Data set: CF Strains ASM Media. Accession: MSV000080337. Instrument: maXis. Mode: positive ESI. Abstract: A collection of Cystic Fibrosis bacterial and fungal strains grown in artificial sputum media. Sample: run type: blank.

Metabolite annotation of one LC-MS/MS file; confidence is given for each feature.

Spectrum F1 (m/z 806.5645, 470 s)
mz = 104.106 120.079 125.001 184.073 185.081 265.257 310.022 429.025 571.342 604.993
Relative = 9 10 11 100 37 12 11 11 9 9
annotation = [C5H14NO+] [C6H11NNa+] - - [C9H13O4+] - - - - -
Call: Ion formula C44H82NNaO8P+; adduct and structure open. Class: Glycerophospholipids. This ion alone may not settle the call. Confidence 0.95.

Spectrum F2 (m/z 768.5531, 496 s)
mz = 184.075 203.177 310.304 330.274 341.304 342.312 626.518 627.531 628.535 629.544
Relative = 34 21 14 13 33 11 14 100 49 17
annotation = - - - - [C21H41O3+] - [C40H68NO4+ (loss of C3H11O4P)] [C41H71O4+ (loss of C2H8NO4P)] - -
Call: Ion formula C43H79NO8P+; adduct and structure open. Class: Glycerophospholipids. Confidence 0.97.

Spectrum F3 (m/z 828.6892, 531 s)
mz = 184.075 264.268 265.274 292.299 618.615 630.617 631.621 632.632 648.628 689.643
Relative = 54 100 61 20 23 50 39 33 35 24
annotation = - [C18H34N+] - [C20H38N+] - [C42H80NO2+ (loss of C6H15O5P)] [C46H79+ (loss of C2H16NO7P)] [C42H82NO2+ (loss of C6H13O5P)] [C42H82NO3+ (loss of C6H13O4P)] [C45H85O4+ (loss of C3H10NO3P)]
Call: [M+H]+ of PC O-40:2, C48H94NO7P (rule-based lipid annotation).

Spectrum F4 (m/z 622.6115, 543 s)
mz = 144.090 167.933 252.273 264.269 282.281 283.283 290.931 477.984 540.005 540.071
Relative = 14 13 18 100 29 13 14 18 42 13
annotation = - - - [C18H34N+] [C18H36NO+] - - - - -
Call: Level 3: Cer 18:1;O2/22:0 | C40H79NO3 | [M+H]+.

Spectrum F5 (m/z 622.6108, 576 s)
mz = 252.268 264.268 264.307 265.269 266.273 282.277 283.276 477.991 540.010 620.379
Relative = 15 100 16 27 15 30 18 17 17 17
annotation = [C17H34N+] [C18H34N+] - - - [C18H36NO+] - - - -
Call: Head-group and chain ions give ceramide: Cer 18:1;O2/22:0, C40H79NO3, [M+H]+.

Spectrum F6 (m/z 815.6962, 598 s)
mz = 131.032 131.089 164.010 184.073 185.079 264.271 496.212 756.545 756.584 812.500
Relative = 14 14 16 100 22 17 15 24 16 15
annotation = - - [C4H7NO4P+] - - [C18H34N+] - - - -
Call: Level 3: SM 42:1;O2 | C47H95N2O6P | [M+H]+.

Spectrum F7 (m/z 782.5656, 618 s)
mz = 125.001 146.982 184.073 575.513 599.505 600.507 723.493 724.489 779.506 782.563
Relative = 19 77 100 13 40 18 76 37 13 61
annotation = - [C2H5NaO4P+] - - - - [C39H73NaO8P+ (loss of C3H9N)] [C38H72NNaO8P+ (loss of C4H10)] - [precursor]
Call: Ion formula C42H82NNaO8P+; adduct and structure open. Class: Glycerophospholipids. Confidence 1.00.

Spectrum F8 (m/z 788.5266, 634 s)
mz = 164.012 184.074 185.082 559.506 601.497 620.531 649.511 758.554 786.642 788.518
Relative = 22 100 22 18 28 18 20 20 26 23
annotation = - - [C9H13O4+] [C37H67O3+] - - - - - [precursor]
Call: The ion is best explained as C45H75NO8P+.

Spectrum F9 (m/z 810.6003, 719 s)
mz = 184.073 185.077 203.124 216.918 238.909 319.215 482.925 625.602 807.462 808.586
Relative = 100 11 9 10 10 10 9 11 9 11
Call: [M+H]+ of PC 38:4, C46H84NO8P (rule-based lipid annotation).

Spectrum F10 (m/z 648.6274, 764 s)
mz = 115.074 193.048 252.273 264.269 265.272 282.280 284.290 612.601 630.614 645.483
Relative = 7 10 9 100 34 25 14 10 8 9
annotation = [C6H11O2+] - - [C18H34N+] - [C18H36NO+] - - [C42H80NO2+ (loss of H2O)] -
Call: ceramide; Cer 18:1;O2/24:1; C42H81NO3; [M+H]+.

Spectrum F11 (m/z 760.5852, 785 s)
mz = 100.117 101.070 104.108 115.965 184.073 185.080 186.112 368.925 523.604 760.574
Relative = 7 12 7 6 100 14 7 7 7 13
annotation = - - [C5H14NO+] - - [C9H13O4+] [C9H16NO3+] - - -
Call: [M+H]+ of PC 34:1, C42H82NO8P (rule-based lipid annotation).
